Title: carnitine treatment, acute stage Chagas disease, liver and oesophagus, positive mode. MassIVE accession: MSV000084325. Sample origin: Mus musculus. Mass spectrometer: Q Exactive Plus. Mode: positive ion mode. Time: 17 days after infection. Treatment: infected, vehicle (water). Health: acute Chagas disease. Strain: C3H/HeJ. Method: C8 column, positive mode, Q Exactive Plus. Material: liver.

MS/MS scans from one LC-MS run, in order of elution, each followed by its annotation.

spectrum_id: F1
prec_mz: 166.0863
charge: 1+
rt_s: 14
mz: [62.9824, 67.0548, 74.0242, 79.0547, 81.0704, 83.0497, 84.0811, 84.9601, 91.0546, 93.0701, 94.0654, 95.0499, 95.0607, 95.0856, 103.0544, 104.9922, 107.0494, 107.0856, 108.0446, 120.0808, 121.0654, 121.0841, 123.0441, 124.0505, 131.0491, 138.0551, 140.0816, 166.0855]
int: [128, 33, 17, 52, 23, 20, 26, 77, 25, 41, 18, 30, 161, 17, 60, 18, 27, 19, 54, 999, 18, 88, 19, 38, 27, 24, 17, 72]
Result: Ion C9H12NO2+, likely [M+H]+ of C9H11NO2; structure open. (p = 0.90).
Ranked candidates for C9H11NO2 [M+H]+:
  Phenylalanine, NC(Cc1ccccc1)C(=O)O (14%)
  2-amino-2-cyclohepta-2,4,6-trien-1-ylacetic acid, NC(C(=O)O)C1C=CC=CC=C1 (4%)
  not listed (82%)

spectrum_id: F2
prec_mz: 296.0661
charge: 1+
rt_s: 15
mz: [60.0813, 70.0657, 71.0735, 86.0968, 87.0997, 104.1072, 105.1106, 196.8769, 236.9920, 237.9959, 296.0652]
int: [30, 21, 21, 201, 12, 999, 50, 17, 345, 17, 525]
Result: [M+K]+ of C8H20NO6P: Glycero-3-phosphocholine, C[N+](C)(C)CCOP(=O)([O-])OCC(O)CO. (p = 0.95).
Ranked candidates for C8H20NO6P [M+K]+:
  Glycero-3-phosphocholine, C[N+](C)(C)CCOP(=O)([O-])OCC(O)CO (95%)
  not listed (5%)

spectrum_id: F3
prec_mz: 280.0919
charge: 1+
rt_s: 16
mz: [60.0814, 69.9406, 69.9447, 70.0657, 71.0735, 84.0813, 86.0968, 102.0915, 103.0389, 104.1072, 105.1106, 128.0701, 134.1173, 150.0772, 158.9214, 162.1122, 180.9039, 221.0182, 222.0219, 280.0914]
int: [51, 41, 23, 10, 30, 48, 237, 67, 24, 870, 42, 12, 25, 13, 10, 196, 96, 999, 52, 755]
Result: [M+Na]+ of C8H20NO6P: Glycero-3-phosphocholine, C[N+](C)(C)CCOP(=O)([O-])OCC(O)CO. (p = 0.96).
Ranked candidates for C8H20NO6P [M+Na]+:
  Glycero-3-phosphocholine, C[N+](C)(C)CCOP(=O)([O-])OCC(O)CO (96%)
  not listed (4%)

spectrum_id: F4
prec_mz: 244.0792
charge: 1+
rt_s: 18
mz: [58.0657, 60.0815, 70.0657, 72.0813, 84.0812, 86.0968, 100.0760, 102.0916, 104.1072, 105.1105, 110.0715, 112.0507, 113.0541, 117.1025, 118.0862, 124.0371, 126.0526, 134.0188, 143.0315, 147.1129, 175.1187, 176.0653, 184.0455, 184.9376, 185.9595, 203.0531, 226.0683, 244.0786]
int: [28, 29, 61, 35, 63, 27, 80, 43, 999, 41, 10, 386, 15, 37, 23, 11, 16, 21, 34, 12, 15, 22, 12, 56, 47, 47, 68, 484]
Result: Ion C8H15NNaO6+, likely [M+Na]+ of C8H15NO6; structure open. (p = 0.93).
Ranked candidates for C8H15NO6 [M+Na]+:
  N-acetylglucosamine, CC(=O)NC1C(O)OC(CO)C(O)C1O (8%)
  N-Acetyl-D-Mannosamine, CC(=O)NC(C=O)C(O)C(O)C(O)CO (7%)
  not listed (85%)

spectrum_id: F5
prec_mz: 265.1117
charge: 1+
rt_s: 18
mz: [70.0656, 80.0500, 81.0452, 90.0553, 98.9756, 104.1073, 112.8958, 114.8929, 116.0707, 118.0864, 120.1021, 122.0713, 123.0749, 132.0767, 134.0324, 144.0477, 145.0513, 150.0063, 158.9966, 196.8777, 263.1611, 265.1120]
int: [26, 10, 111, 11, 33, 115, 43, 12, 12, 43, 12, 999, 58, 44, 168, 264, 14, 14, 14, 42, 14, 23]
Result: Ion formula C12H17N4OS+; adduct and structure open. (p = 1.00)

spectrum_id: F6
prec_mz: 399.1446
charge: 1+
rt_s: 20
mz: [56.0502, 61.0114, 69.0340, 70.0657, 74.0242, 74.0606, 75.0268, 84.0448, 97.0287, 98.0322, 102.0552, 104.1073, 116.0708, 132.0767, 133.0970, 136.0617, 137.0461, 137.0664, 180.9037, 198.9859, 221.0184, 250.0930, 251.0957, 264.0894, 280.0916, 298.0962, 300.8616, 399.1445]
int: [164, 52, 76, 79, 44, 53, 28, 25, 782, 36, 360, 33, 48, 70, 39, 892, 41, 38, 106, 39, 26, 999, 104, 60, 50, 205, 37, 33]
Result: Putatively S-adenosyl-L-methionine (C15H23N6O5S, [M]+): C[S+](CCC(N)C(=O)O)CC1OC(n2cnc3c(N)ncnc32)C(O)C1O

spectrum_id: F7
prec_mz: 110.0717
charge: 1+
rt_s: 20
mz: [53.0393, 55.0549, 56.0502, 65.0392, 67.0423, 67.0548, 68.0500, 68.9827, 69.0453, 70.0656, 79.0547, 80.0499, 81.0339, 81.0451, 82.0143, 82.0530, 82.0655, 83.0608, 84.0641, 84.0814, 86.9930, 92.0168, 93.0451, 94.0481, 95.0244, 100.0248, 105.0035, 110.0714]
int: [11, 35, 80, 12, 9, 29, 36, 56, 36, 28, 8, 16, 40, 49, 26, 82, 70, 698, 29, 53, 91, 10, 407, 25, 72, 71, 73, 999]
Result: Fragment formulas: 93.0451 C5H5N2+, 83.0608 C4H7N2+. Ion C5H8N3+, likely [M+H]+ of C5H7N3; structure open. (p = 0.96).
Ranked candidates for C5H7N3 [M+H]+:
  2-(1H-imidazol-5-yl)ethenamine, NC=Cc1cnc[nH]1 (16%)
  not listed (84%)

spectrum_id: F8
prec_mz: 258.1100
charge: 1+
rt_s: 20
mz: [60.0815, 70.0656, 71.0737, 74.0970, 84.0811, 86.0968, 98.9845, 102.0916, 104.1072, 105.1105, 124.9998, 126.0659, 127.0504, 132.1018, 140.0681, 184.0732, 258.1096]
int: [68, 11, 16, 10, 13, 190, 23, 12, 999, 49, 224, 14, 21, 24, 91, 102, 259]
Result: Unknown.

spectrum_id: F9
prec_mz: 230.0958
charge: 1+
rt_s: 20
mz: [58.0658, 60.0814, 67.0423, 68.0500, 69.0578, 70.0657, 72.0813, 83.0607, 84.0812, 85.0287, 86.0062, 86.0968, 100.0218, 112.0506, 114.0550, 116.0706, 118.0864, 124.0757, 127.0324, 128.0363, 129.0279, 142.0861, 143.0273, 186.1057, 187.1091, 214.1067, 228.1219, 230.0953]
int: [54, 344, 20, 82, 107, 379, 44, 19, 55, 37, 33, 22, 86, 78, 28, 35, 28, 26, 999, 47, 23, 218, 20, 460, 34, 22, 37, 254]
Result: Formula C9H15N3O2S, ion [M+H]+. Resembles Ergothioneine (C[N+](C)(C)C(Cc1c[nH]c(=S)[nH]1)C(=O)[O-]) but not peak for peak; possibly an isomer.

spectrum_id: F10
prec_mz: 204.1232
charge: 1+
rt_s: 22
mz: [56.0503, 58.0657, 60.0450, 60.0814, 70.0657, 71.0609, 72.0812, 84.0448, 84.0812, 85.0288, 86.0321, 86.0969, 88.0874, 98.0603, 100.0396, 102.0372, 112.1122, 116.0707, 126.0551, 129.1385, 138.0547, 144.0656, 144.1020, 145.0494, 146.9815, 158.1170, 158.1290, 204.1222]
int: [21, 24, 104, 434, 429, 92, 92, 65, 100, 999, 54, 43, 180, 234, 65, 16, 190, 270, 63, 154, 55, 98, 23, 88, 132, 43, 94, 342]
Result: Ion formula C9H18NO4+; adduct and structure open. (p = 1.00)

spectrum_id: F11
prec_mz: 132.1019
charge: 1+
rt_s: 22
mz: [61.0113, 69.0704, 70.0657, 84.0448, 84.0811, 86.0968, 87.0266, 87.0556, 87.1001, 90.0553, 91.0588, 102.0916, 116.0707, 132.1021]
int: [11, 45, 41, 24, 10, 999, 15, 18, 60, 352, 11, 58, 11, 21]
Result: Ion formula C6H14NO2+; adduct and structure open. (p = 1.00)

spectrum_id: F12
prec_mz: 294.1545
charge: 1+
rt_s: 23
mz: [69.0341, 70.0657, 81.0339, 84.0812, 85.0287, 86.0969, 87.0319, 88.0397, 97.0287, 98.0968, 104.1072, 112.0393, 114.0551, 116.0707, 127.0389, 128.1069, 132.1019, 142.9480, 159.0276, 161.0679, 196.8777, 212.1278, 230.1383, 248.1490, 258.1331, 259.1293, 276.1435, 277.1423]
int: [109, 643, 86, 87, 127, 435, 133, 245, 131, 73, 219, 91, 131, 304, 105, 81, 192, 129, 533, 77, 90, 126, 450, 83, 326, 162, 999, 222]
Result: Ion C12H24NO7+, likely [M+H]+ of C12H23NO7; structure open. (p = 0.97).
Ranked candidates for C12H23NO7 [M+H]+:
  CC(C)CC(NC(C=O)C(O)C(O)C(O)CO)C(=O)O (6%)
  CC(C)(C)C(N)C(=O)OCC(=O)C(O)C(O)C(O)CO (4%)
  not listed (90%)
